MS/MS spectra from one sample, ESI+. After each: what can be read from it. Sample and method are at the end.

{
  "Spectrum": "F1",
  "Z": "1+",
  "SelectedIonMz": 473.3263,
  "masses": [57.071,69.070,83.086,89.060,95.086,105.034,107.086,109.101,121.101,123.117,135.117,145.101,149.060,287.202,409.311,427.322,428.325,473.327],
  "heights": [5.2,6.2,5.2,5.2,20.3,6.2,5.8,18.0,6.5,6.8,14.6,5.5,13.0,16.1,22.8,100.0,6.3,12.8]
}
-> Ion formula C29H45O5+; adduct and structure open. Confidence 0.99. Elutes at 5.8 min.
Peak formulas, by exact mass: 57.071 C4H9+ | 69.070 C5H9+ | 83.086 C6H11+ | 95.086 C7H11+ | 105.034 C7H5O+ | 107.086 C8H11+ | 109.101 C8H13+ | 121.101 C9H13+ | 123.117 C9H15+ | 135.117 C10H15+ | 145.101 C11H13+ | 149.060 C9H9O2+ | 287.202 C19H27O2+ | 409.311 C28H41O2+ (CH2O2 + H2O lost) | 427.322 C28H43O3+ (CH2O2 lost) | 473.327 C29H45O5+ precursor

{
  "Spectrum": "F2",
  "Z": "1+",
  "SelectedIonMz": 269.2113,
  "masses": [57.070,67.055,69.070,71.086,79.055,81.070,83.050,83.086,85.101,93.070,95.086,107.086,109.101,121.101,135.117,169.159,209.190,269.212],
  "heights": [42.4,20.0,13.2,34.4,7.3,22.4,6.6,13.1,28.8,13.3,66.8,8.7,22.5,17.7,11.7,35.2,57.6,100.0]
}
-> Ion formula C16H29O3+; adduct and structure open. Confidence 1.00. Elutes at 6.0 min.
Peak formulas, by exact mass: 57.070 C4H9+ | 67.055 C5H7+ | 69.070 C5H9+ | 71.086 C5H11+ | 79.055 C6H7+ | 81.070 C6H9+ | 83.050 C5H7O+ | 83.086 C6H11+ | 85.101 C6H13+ | 93.070 C7H9+ | 95.086 C7H11+ | 107.086 C8H11+ | 109.101 C8H13+ | 121.101 C9H13+ | 135.117 C10H15+ | 169.159 C11H21O+ | 209.190 C14H25O+ (C2H4O2 lost) | 269.212 C16H29O3+ precursor

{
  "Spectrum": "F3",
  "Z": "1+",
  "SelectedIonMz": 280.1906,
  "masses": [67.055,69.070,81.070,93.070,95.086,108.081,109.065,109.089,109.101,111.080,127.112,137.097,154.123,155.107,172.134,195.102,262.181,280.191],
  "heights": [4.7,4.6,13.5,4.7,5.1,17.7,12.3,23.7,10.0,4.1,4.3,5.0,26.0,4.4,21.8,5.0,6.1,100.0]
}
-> Ion formula C16H26NO3+; adduct and structure open. Confidence 0.99. Elutes at 3.9 min.
Peak formulas, by exact mass: 67.055 C5H7+ | 69.070 C5H9+ | 81.070 C6H9+ | 93.070 C7H9+ | 95.086 C7H11+ | 108.081 C7H10N+ | 109.065 C7H9O+ | 109.101 C8H13+ | 111.080 C7H11O+ | 127.112 C8H15O+ | 137.097 C9H13O+ | 154.123 C9H16NO+ | 155.107 C9H15O2+ | 172.134 C9H18NO2+ | 195.102 C11H15O3+ (C5H11N lost) | 262.181 C16H24NO2+ (H2O lost) | 280.191 C16H26NO3+ precursor

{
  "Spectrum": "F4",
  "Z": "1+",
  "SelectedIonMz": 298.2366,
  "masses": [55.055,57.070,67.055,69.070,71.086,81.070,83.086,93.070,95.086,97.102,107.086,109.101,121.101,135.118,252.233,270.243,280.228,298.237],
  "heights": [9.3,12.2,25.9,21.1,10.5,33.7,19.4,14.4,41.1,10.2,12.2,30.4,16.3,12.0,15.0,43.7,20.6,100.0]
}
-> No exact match. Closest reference: 8-hydroxy-8-(3-octyloxiran-2-yl)octanoic acid, CCCCCCCCC1OC1C(O)CCCCCCC(=O)O ([M+H-H2O]+ 297.2424), shifted by +0.9952 (+N -CH). That gives C17H32NO3+. Treat the relationship as a lead only. Elutes at 5.8 min.
Peak formulas, by exact mass: 55.055 C4H7+ | 57.070 C4H9+ | 67.055 C5H7+ | 69.070 C5H9+ | 71.086 C5H11+ | 81.070 C6H9+ | 83.086 C6H11+ | 93.070 C7H9+ | 95.086 C7H11+ | 97.102 C7H13+ | 107.086 C8H11+ | 109.101 C8H13+ | 121.101 C9H13+ | 135.118 C10H15+ | 252.233 C16H30NO+ (CH2O2 lost) | 280.228 C17H30NO2+ (H2O lost) | 298.237 C17H32NO3+ precursor

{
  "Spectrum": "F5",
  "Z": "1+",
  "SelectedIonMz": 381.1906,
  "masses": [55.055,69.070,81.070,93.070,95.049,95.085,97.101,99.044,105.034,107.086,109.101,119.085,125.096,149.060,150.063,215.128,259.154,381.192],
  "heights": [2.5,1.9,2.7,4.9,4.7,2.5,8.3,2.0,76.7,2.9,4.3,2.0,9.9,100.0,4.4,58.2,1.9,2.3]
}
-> Likely formula C20H28O7 ([M+H]+, ion C20H29O7+). Likely class: Benzene and substituted derivatives. Confidence 0.95. Elutes at 5.3 min.
Peak formulas, by exact mass: 93.070 C7H9+ | 95.049 C6H7O+ | 97.101 C7H13+ | 105.034 C7H5O+ | 109.101 C8H13+ | 125.096 C8H13O+ | 149.060 C9H9O2+ | 215.128 C11H19O4+ | 381.192 C20H29O7+ precursor
Candidates for C20H28O7 [M+H]+, with the chance of each: 0.20 O=C(O)CCCCCCCC(=O)OCCOCCOC(=O)c1ccccc1 (in silico) | 0.80 not listed

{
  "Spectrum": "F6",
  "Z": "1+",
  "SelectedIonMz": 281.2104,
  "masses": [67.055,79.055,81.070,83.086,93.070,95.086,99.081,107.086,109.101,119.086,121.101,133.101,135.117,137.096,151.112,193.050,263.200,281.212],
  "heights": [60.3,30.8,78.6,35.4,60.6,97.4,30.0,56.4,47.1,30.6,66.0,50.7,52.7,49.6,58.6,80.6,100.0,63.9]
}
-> Likely formula C17H28O3 ([M+H]+, ion C17H29O3+). Confidence 0.92. Elutes at 4.9 min.
Peak formulas, by exact mass: 67.055 C5H7+ | 79.055 C6H7+ | 81.070 C6H9+ | 83.086 C6H11+ | 93.070 C7H9+ | 95.086 C7H11+ | 99.081 C6H11O+ | 107.086 C8H11+ | 109.101 C8H13+ | 119.086 C9H11+ | 121.101 C9H13+ | 133.101 C10H13+ | 135.117 C10H15+ | 137.096 C9H13O+ | 151.112 C10H15O+ | 263.200 C17H27O2+ (H2O lost) | 281.212 C17H29O3+ precursor

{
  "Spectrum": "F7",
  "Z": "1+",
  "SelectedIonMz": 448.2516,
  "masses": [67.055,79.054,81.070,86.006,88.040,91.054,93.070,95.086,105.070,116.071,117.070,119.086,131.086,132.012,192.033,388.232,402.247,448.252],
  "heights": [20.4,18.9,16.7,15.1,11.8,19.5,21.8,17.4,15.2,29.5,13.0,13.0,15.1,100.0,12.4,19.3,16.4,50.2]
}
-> Best formula C25H37NO4S as [M+H]+; not identified further. Elutes at 5.8 min.
Peak formulas, by exact mass: 67.055 C5H7+ | 79.054 C6H7+ | 81.070 C6H9+ | 86.006 C3H4NS+ | 88.040 C3H6NO2+ | 91.054 C7H7+ | 93.070 C7H9+ | 95.086 C7H11+ | 105.070 C8H9+ | 116.071 C5H10NO2+ | 117.070 C9H9+ | 119.086 C9H11+ | 131.086 C10H11+ | 132.012 C4H6NO2S+ | 192.033 C6H10NO4S+ | 388.232 C23H34NO2S+ (C2H4O2 lost) | 402.247 C24H36NO2S+ (CH2O2 lost) | 448.252 C25H38NO4S+ precursor

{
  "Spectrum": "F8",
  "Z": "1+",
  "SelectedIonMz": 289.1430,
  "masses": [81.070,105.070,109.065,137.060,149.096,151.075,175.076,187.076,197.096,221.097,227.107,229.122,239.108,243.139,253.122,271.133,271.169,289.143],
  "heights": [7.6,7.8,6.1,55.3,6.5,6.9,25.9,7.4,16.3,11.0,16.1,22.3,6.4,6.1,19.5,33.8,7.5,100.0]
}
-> Best ion formula, uncertain: C17H21O4+. Confidence 0.81. Elutes at 4.5 min.
Peak formulas, by exact mass: 81.070 C6H9+ | 105.070 C8H9+ | 109.065 C7H9O+ | 137.060 C8H9O2+ | 149.096 C10H13O+ | 151.075 C9H11O2+ | 175.076 C11H11O2+ | 187.076 C12H11O2+ | 197.096 C14H13O+ (C3H8O3 lost) | 221.097 C16H13O+ (CH8O3 lost) | 227.107 C15H15O2+ (C2H6O2 lost) | 229.122 C15H17O2+ (C2H4O2 lost) | 239.108 C16H15O2+ (CH6O2 lost) | 243.139 C16H19O2+ (CH2O2 lost) | 253.122 C17H17O2+ (2 H2O lost) | 271.133 C17H19O3+ (H2O lost) | 289.143 C17H21O4+ precursor

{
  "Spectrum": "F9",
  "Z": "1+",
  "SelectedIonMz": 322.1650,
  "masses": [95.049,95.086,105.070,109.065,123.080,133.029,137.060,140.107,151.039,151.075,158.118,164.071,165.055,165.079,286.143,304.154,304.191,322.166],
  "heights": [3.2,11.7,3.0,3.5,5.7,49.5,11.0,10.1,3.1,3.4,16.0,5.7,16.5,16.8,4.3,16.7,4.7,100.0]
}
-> Likely formula C17H23NO5 ([M+H]+, ion C17H24NO5+). Confidence 0.82. Elutes at 4.0 min.
Peak formulas, by exact mass: 95.049 C6H7O+ | 95.086 C7H11+ | 105.070 C8H9+ | 109.065 C7H9O+ | 123.080 C8H11O+ | 133.029 C8H5O2+ | 137.060 C8H9O2+ | 140.107 C8H14NO+ | 151.039 C8H7O3+ | 151.075 C9H11O2+ | 158.118 C8H16NO2+ | 164.071 C9H10NO2+ | 165.055 C9H9O3+ | 165.079 C9H11NO2+• | 286.143 C17H20NO3+ (2 H2O lost) | 304.154 C17H22NO4+ (H2O lost) | 322.166 C17H24NO5+ precursor

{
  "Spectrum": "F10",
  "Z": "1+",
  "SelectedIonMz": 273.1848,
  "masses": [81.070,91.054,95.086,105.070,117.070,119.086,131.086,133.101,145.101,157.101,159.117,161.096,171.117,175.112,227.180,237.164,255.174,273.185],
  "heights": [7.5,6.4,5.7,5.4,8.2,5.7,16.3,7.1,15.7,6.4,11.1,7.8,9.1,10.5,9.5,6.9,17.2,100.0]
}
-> Ion formula C18H25O2+; adduct and structure open. Confidence 1.00. Elutes at 5.1 min.
Peak formulas, by exact mass: 81.070 C6H9+ | 91.054 C7H7+ | 95.086 C7H11+ | 105.070 C8H9+ | 117.070 C9H9+ | 119.086 C9H11+ | 131.086 C10H11+ | 133.101 C10H13+ | 145.101 C11H13+ | 157.101 C12H13+ | 159.117 C12H15+ | 161.096 C11H13O+ | 171.117 C13H15+ | 175.112 C12H15O+ (C6H10O lost) | 227.180 C17H23+ (CH2O2 lost) | 237.164 C18H21+ (2 H2O lost) | 255.174 C18H23O+ (H2O lost) | 273.185 C18H25O2+ precursor

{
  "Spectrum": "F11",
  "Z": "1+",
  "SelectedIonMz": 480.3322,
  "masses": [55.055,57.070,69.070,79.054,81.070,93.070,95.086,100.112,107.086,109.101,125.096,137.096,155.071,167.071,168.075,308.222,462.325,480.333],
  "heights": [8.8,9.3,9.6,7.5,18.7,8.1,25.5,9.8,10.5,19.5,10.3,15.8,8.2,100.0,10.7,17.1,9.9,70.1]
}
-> Ion formula C27H46NO6+; adduct and structure open. Confidence 0.92. Elutes at 5.9 min.
Peak formulas, by exact mass: 55.055 C4H7+ | 57.070 C4H9+ | 69.070 C5H9+ | 79.054 C6H7+ | 81.070 C6H9+ | 93.070 C7H9+ | 95.086 C7H11+ | 100.112 C6H14N+ | 107.086 C8H11+ | 109.101 C8H13+ | 125.096 C8H13O+ | 137.096 C9H13O+ | 155.071 C8H11O3+ | 167.071 C9H11O3+ | 308.222 C18H30NO3+ | 480.333 C27H46NO6+ precursor

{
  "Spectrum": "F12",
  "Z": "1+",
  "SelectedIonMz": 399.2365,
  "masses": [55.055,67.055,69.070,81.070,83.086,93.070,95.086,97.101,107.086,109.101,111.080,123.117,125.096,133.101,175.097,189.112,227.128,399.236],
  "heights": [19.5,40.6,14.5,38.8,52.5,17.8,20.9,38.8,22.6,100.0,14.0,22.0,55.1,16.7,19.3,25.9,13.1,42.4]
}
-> Ion formula C21H35O7+; adduct and structure open. Confidence 0.94. Elutes at 4.8 min.
Peak formulas, by exact mass: 55.055 C4H7+ | 67.055 C5H7+ | 69.070 C5H9+ | 81.070 C6H9+ | 83.086 C6H11+ | 93.070 C7H9+ | 95.086 C7H11+ | 97.101 C7H13+ | 107.086 C8H11+ | 109.101 C8H13+ | 111.080 C7H11O+ | 123.117 C9H15+ | 125.096 C8H13O+ | 133.101 C10H13+ | 175.097 C8H15O4+ | 189.112 C9H17O4+ | 227.128 C12H19O4+ | 399.236 C21H35O7+ precursor

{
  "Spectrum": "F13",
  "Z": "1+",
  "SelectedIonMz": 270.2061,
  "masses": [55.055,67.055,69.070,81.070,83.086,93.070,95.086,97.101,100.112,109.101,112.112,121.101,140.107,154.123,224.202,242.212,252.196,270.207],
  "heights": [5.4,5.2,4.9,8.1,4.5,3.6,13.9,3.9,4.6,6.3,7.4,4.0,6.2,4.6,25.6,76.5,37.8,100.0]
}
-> Ion formula C15H28NO3+; adduct and structure open. Confidence 0.99. Elutes at 5.0 min.
Peak formulas, by exact mass: 55.055 C4H7+ | 67.055 C5H7+ | 69.070 C5H9+ | 81.070 C6H9+ | 83.086 C6H11+ | 93.070 C7H9+ | 95.086 C7H11+ | 97.101 C7H13+ | 100.112 C6H14N+ | 109.101 C8H13+ | 112.112 C7H14N+ | 121.101 C9H13+ | 140.107 C8H14NO+ | 154.123 C9H16NO+ | 224.202 C14H26NO+ (CH2O2 lost) | 242.212 C14H28NO2+ (CO lost) | 252.196 C15H26NO2+ (H2O lost) | 270.207 C15H28NO3+ precursor

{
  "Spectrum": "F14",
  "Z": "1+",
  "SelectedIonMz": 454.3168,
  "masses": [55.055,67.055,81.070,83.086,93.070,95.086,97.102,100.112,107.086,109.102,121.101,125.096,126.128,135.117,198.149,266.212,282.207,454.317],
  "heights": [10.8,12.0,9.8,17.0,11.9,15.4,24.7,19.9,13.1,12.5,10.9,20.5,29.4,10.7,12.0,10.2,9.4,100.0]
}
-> Best ion formula, uncertain: C25H44NO6+. Confidence 0.77. Elutes at 5.6 min.
Peak formulas, by exact mass: 55.055 C4H7+ | 67.055 C5H7+ | 81.070 C6H9+ | 83.086 C6H11+ | 93.070 C7H9+ | 95.086 C7H11+ | 97.102 C7H13+ | 100.112 C6H14N+ | 107.086 C8H11+ | 109.102 C8H13+ | 121.101 C9H13+ | 125.096 C8H13O+ | 126.128 C8H16N+ | 135.117 C10H15+ | 198.149 C11H20NO2+ | 266.212 C16H28NO2+ | 282.207 C16H28NO3+ | 454.317 C25H44NO6+ precursor

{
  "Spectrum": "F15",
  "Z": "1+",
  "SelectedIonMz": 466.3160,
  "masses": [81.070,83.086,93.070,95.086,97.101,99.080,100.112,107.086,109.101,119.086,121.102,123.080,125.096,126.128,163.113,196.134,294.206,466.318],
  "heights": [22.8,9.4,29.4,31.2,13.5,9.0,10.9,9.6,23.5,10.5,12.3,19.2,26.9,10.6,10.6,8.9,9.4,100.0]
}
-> Ion formula C26H44NO6+; adduct and structure open. Confidence 0.99. Elutes at 5.7 min.
Peak formulas, by exact mass: 81.070 C6H9+ | 83.086 C6H11+ | 93.070 C7H9+ | 95.086 C7H11+ | 97.101 C7H13+ | 99.080 C6H11O+ | 100.112 C6H14N+ | 107.086 C8H11+ | 109.101 C8H13+ | 119.086 C9H11+ | 121.102 C9H13+ | 123.080 C8H11O+ | 125.096 C8H13O+ | 126.128 C8H16N+ | 163.113 C11H15O+ | 196.134 C11H18NO2+ | 294.206 C17H28NO3+ | 466.318 C26H44NO6+ precursor

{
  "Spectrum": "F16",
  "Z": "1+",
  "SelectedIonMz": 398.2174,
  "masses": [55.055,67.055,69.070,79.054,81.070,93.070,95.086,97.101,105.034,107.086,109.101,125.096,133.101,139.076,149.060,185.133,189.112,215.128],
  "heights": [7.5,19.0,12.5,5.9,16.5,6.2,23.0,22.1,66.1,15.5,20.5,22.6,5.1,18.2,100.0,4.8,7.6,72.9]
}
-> Likely formula C20H28O7 ([M+NH4]+, ion C20H32NO7+). Likely class: Benzene and substituted derivatives. Confidence 0.96. Elutes at 5.4 min.
Peak formulas, by exact mass: 55.055 C4H7+ | 67.055 C5H7+ | 69.070 C5H9+ | 79.054 C6H7+ | 81.070 C6H9+ | 93.070 C7H9+ | 95.086 C7H11+ | 97.101 C7H13+ | 105.034 C7H5O+ | 107.086 C8H11+ | 109.101 C8H13+ | 125.096 C8H13O+ | 133.101 C10H13+ | 139.076 C8H11O2+ | 149.060 C9H9O2+ | 185.133 C14H17+ | 189.112 C9H17O4+ | 215.128 C11H19O4+
Candidates for C20H28O7 [M+NH4]+, with the chance of each: 0.20 O=C(O)CCCCCCCC(=O)OCCOCCOC(=O)c1ccccc1 (in silico) | 0.80 not listed

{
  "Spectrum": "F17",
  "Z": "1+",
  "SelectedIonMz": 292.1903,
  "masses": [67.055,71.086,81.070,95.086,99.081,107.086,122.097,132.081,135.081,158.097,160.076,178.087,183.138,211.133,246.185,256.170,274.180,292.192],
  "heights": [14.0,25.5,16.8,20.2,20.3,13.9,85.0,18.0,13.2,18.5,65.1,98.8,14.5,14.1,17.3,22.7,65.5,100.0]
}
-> Likely formula C17H25NO3 ([M+H]+, ion C17H26NO3+). Confidence 0.80. Elutes at 5.9 min.
Peak formulas, by exact mass: 67.055 C5H7+ | 71.086 C5H11+ | 81.070 C6H9+ | 95.086 C7H11+ | 99.081 C6H11O+ | 107.086 C8H11+ | 122.097 C8H12N+ | 132.081 C9H10N+ | 135.081 C9H11O+ | 158.097 C11H12N+ | 160.076 C10H10NO+ | 178.087 C10H12NO2+ | 183.138 C11H19O2+ | 211.133 C12H19O3+ (C5H7N lost) | 246.185 C16H24NO+ (CH2O2 lost) | 256.170 C17H22NO+ (2 H2O lost) | 274.180 C17H24NO2+ (H2O lost) | 292.192 C17H26NO3+ precursor

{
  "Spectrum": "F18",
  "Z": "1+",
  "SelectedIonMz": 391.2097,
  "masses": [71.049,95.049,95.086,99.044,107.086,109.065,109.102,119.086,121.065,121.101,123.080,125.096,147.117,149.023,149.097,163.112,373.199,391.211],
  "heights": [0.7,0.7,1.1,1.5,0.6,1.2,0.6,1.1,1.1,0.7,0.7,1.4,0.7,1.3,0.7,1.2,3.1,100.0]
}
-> Likely formula C20H32O6 ([M+Na]+, ion C20H32NaO6+). Confidence 0.94. Elutes at 4.1 min.
Peak formulas, by exact mass: 71.049 C4H7O+ | 95.049 C6H7O+ | 95.086 C7H11+ | 99.044 C5H7O2+ | 107.086 C8H11+ | 109.065 C7H9O+ | 109.102 C8H13+ | 119.086 C9H11+ | 121.065 C8H9O+ | 121.101 C9H13+ | 123.080 C8H11O+ | 125.096 C8H13O+ | 147.117 C11H15+ | 149.023 C8H5O3+ | 149.097 C10H13O+ | 163.112 C11H15O+ | 373.199 C20H30NaO5+ (H2O lost) | 391.211 C20H32NaO6+ precursor

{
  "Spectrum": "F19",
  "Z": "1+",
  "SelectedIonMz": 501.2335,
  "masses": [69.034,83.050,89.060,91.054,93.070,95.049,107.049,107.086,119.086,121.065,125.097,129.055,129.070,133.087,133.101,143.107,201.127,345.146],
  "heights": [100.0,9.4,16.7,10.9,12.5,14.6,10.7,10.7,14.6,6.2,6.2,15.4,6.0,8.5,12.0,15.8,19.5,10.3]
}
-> The ion is best explained as C24H37O11+. Elutes at 4.2 min.
Peak formulas, by exact mass: 69.034 C4H5O+ | 83.050 C5H7O+ | 89.060 C4H9O2+ | 91.054 C7H7+ | 93.070 C7H9+ | 95.049 C6H7O+ | 107.049 C7H7O+ | 107.086 C8H11+ | 119.086 C9H11+ | 121.065 C8H9O+ | 125.097 C8H13O+ | 129.055 C6H9O3+ | 129.070 C10H9+ | 133.087 C6H13O3+ | 133.101 C10H13+ | 143.107 C8H15O2+ | 201.127 C14H17O+

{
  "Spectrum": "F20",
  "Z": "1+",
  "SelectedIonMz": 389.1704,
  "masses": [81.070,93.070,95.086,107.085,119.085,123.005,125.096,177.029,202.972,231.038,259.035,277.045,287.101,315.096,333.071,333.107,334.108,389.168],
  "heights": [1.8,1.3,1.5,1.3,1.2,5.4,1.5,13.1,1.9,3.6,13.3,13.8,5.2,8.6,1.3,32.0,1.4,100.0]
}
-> Likely formula C16H31O7P ([M+Na]+, ion C16H31NaO7P+). Likely class: Organic phosphonic acids and derivatives. Confidence 0.90. Elutes at 5.5 min.
Peak formulas, by exact mass: 81.070 C6H9+ | 93.070 C7H9+ | 95.086 C7H11+ | 107.085 C8H11+ | 123.005 C4H4NaO3+ | 125.096 C8H13O+ | 177.029 C4H11NaO4P+ | 202.972 C4H5NaO6P+ | 259.035 C8H13NaO6P+ | 277.045 C8H15NaO7P+ | 333.107 C12H23NaO7P+ (C4H8 lost) | 389.168 C16H31NaO7P+ precursor

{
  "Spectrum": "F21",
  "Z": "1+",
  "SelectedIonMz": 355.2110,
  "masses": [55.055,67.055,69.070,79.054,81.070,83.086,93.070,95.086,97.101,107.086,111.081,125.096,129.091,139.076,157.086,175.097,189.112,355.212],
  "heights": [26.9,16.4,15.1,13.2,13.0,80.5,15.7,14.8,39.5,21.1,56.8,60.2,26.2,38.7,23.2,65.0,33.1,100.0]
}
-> Best ion formula, uncertain: C19H31O6+. Confidence 0.88. Elutes at 4.1 min.
Peak formulas, by exact mass: 55.055 C4H7+ | 67.055 C5H7+ | 69.070 C5H9+ | 79.054 C6H7+ | 81.070 C6H9+ | 83.086 C6H11+ | 93.070 C7H9+ | 95.086 C7H11+ | 97.101 C7H13+ | 107.086 C8H11+ | 111.081 C7H11O+ | 125.096 C8H13O+ | 129.091 C7H13O2+ | 139.076 C8H11O2+ | 157.086 C8H13O3+ | 175.097 C8H15O4+ | 189.112 C9H17O4+ | 355.212 C19H31O6+ precursor

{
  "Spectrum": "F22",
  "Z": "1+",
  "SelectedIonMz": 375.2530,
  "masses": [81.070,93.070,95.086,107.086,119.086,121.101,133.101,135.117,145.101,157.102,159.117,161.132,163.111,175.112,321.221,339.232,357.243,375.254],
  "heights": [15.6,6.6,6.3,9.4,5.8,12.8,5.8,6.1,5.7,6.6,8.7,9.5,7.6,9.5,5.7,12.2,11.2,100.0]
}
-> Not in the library, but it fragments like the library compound (CC(CCC(=O)O)C1CCC2C3CC(=O)C4CC(O)CCC4(C)C3CCC12C) offset by -16.0313 = -CH4. So [M+H]+ of C23H34O4. Treat the relationship as a lead only. Elutes at 4.7 min.
Peak formulas, by exact mass: 81.070 C6H9+ | 93.070 C7H9+ | 95.086 C7H11+ | 107.086 C8H11+ | 119.086 C9H11+ | 121.101 C9H13+ | 133.101 C10H13+ | 135.117 C10H15+ | 145.101 C11H13+ | 157.102 C12H13+ | 159.117 C12H15+ | 161.132 C12H17+ | 163.111 C11H15O+ | 175.112 C12H15O+ | 321.221 C23H29O+ (3 H2O lost) | 339.232 C23H31O2+ (2 H2O lost) | 357.243 C23H33O3+ (H2O lost) | 375.254 C23H35O4+ precursor

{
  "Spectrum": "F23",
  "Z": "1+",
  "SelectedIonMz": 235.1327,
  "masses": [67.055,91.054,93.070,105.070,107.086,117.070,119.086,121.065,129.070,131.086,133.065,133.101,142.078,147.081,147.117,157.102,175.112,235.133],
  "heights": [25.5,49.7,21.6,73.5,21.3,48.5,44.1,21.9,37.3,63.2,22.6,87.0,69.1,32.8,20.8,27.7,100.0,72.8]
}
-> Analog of Eremofortin B (CC(C)=C1CC2(C)C(=CC1=O)C1OC1C(O)C2C); mass difference -14.0157, -CH2. Ion C14H19O3+, neutral C14H18O3. Treat the relationship as a lead only. Elutes at 4.5 min.
Peak formulas, by exact mass: 67.055 C5H7+ | 91.054 C7H7+ | 93.070 C7H9+ | 105.070 C8H9+ | 107.086 C8H11+ | 117.070 C9H9+ | 119.086 C9H11+ | 121.065 C8H9O+ | 129.070 C10H9+ | 131.086 C10H11+ | 133.065 C9H9O+ | 133.101 C10H13+ | 142.078 C11H10+• | 147.081 C10H11O+ (C4H8O2 lost) | 147.117 C11H15+ (C3H4O3 lost) | 157.102 C12H13+ (C2H6O3 lost) | 175.112 C12H15O+ (C2H4O2 lost) | 235.133 C14H19O3+ precursor

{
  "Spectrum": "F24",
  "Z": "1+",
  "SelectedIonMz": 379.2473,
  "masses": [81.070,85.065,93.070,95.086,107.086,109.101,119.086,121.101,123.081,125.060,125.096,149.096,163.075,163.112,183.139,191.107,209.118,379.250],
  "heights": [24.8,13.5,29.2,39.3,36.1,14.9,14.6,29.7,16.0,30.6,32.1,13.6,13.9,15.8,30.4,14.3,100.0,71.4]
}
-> Ion formula C22H35O5+; adduct and structure open. Confidence 1.00. Elutes at 5.0 min.
Peak formulas, by exact mass: 81.070 C6H9+ | 85.065 C5H9O+ | 93.070 C7H9+ | 95.086 C7H11+ | 107.086 C8H11+ | 109.101 C8H13+ | 119.086 C9H11+ | 121.101 C9H13+ | 123.081 C8H11O+ | 125.060 C7H9O2+ | 125.096 C8H13O+ | 149.096 C10H13O+ | 163.075 C10H11O2+ | 163.112 C11H15O+ | 183.139 C11H19O2+ | 191.107 C12H15O2+ | 209.118 C12H17O3+ | 379.250 C22H35O5+ precursor

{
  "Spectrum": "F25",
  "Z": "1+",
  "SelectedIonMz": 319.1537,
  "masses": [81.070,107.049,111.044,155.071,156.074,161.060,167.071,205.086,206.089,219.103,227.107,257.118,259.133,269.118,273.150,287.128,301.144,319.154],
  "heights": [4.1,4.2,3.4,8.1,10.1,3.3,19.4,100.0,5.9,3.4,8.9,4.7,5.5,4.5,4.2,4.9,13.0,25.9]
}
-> Ion formula C18H23O5+; adduct and structure open. Confidence 1.00. Elutes at 4.4 min.
Peak formulas, by exact mass: 81.070 C6H9+ | 107.049 C7H7O+ | 155.071 C8H11O3+ | 167.071 C9H11O3+ | 205.086 C12H13O3+ | 227.107 C15H15O2+ (C3H8O3 lost) | 257.118 C16H17O3+ (C2H6O2 lost) | 259.133 C16H19O3+ (C2H4O2 lost) | 269.118 C17H17O3+ (CH6O2 lost) | 273.150 C17H21O3+ (CH2O2 lost) | 287.128 C17H19O4+ (CH4O lost) | 301.144 C18H21O4+ (H2O lost) | 319.154 C18H23O5+ precursor

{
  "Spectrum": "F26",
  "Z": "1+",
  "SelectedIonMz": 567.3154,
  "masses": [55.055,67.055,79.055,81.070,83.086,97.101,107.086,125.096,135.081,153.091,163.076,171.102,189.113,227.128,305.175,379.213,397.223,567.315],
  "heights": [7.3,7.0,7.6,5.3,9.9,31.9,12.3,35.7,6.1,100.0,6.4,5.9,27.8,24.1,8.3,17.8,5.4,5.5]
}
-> Best ion formula, uncertain: C30H47O10+. Another ion of the same compound would help confirm this. Confidence 0.85. Elutes at 5.6 min.
Peak formulas, by exact mass: 55.055 C4H7+ | 67.055 C5H7+ | 79.055 C6H7+ | 81.070 C6H9+ | 83.086 C6H11+ | 97.101 C7H13+ | 107.086 C8H11+ | 125.096 C8H13O+ | 135.081 C9H11O+ | 153.091 C9H13O2+ | 163.076 C10H11O2+ | 171.102 C9H15O3+ | 189.113 C9H17O4+ | 227.128 C12H19O4+ | 305.175 C18H25O4+ | 379.213 C21H31O6+ | 397.223 C21H33O7+ | 567.315 C30H47O10+ precursor

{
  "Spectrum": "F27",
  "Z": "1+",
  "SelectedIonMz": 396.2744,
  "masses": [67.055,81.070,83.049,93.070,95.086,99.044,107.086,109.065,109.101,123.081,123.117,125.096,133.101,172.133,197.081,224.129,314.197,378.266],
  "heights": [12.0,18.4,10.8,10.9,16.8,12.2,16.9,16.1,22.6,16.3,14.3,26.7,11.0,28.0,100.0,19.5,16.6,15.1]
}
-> Ion formula C22H38NO5+; adduct and structure open. Confidence 0.99. Elutes at 4.7 min.
Peak formulas, by exact mass: 67.055 C5H7+ | 81.070 C6H9+ | 83.049 C5H7O+ | 93.070 C7H9+ | 95.086 C7H11+ | 99.044 C5H7O2+ | 107.086 C8H11+ | 109.065 C7H9O+ | 109.101 C8H13+ | 123.081 C8H11O+ | 123.117 C9H15+ | 125.096 C8H13O+ | 133.101 C10H13+ | 172.133 C9H18NO2+ | 197.081 C10H13O4+ | 224.129 C12H18NO3+ | 314.197 C16H28NO5+ (C6H10 lost) | 378.266 C22H36NO4+ (H2O lost)

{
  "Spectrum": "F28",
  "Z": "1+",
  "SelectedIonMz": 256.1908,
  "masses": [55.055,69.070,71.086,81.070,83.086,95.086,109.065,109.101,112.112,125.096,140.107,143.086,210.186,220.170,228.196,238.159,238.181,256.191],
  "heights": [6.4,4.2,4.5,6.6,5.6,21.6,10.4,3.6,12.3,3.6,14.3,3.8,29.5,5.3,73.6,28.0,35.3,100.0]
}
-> Ion formula C14H26NO3+; adduct and structure open. Confidence 0.96. Elutes at 4.7 min.
Peak formulas, by exact mass: 55.055 C4H7+ | 69.070 C5H9+ | 71.086 C5H11+ | 81.070 C6H9+ | 83.086 C6H11+ | 95.086 C7H11+ | 109.065 C7H9O+ | 109.101 C8H13+ | 112.112 C7H14N+ | 125.096 C8H13O+ | 140.107 C8H14NO+ | 143.086 C11H11+ | 210.186 C13H24NO+ (CH2O2 lost) | 220.170 C14H22NO+ (2 H2O lost) | 228.196 C13H26NO2+ (CO lost) | 238.181 C14H24NO2+ (H2O lost) | 256.191 C14H26NO3+ precursor

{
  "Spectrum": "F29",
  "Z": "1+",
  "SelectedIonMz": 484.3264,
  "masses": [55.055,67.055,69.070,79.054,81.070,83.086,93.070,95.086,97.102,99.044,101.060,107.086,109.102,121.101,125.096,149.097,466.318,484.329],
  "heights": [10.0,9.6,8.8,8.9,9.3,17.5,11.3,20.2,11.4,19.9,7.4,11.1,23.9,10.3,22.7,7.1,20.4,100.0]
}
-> C26H46NO7+ fits the precursor and fragments; [M+H]+ of C26H45NO7. Structure not assigned. Elutes at 5.2 min.
Peak formulas, by exact mass: 55.055 C4H7+ | 67.055 C5H7+ | 69.070 C5H9+ | 79.054 C6H7+ | 81.070 C6H9+ | 83.086 C6H11+ | 93.070 C7H9+ | 95.086 C7H11+ | 97.102 C7H13+ | 99.044 C5H7O2+ | 101.060 C5H9O2+ | 107.086 C8H11+ | 109.102 C8H13+ | 121.101 C9H13+ | 125.096 C8H13O+ | 149.097 C10H13O+ | 466.318 C26H44NO6+ (H2O lost) | 484.329 C26H46NO7+ precursor

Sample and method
Sample origin: Homo sapiens
Acquired on: Q Exactive
Study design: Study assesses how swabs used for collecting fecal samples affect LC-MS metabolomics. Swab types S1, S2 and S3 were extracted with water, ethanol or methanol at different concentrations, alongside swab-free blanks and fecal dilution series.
Sample metadata: method: C18 RP-UHPLC Q Exactive positive; material: feces; extract: 50% methanol; swab type: S3
Study: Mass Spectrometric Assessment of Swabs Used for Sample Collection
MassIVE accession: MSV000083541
